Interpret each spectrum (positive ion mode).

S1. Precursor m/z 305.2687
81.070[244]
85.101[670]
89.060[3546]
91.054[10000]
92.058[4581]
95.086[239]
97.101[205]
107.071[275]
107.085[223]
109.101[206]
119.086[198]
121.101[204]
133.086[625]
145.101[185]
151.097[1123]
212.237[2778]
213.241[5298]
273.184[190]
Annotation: C17H37O4+; most likely C17H36O4 as [M+H]+. No structure assigned. RT 10.7 min.
Structure candidates for C17H36O4 [M+H]+, most likely first: 2-[2-(2-undecoxyethoxy)ethoxy]ethanol, CCCCCCCCCCCOCCOCCOCCO: 40%; other: 60%
Assigned peaks: m/z 151.097 C6H15O4+; m/z 91.054 C7H7+; m/z 85.101 C6H13+

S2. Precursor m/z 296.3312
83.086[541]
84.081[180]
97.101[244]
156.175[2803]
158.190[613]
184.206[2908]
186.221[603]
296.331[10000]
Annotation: The ion is C20H42N+. RT 10.7 min.
Assigned peaks: m/z 296.331 C20H42N+ (precursor); m/z 186.221 C12H28N+; m/z 184.206 C12H26N+; m/z 158.190 C10H24N+; m/z 156.175 C10H22N+; m/z 97.101 C7H13+; m/z 84.081 C5H10N+; m/z 83.086 C6H11+

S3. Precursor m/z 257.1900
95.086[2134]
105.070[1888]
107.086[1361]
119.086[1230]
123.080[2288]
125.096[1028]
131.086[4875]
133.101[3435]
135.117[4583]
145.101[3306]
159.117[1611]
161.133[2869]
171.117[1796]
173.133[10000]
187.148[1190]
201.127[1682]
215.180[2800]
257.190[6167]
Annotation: The ion is C18H25O+. RT 10.7 min.
Assigned peaks: m/z 257.190 C18H25O+ (precursor); m/z 215.180 C16H23+ (C2H2O lost); m/z 201.127 C14H17O+ (C4H8 lost); m/z 187.148 C14H19+ (C4H6O lost); m/z 173.133 C13H17+ (C5H8O lost); m/z 171.117 C13H15+ (C5H10O lost); m/z 161.133 C12H17+ (C6H8O lost); m/z 159.117 C12H15+ (C6H10O lost); m/z 145.101 C11H13+; m/z 135.117 C10H15+; m/z 133.101 C10H13+; m/z 131.086 C10H11+; m/z 125.096 C8H13O+; m/z 123.080 C8H11O+; m/z 119.086 C9H11+; m/z 107.086 C8H11+; m/z 105.070 C8H9+; m/z 95.086 C7H11+

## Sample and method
Source given for the study: environmental samples
Mass spectrometer: Q Exactive
Preparation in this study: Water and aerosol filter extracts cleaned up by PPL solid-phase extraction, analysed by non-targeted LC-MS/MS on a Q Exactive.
Material: coastal water dissolved organic matter (PPL extract)
Project: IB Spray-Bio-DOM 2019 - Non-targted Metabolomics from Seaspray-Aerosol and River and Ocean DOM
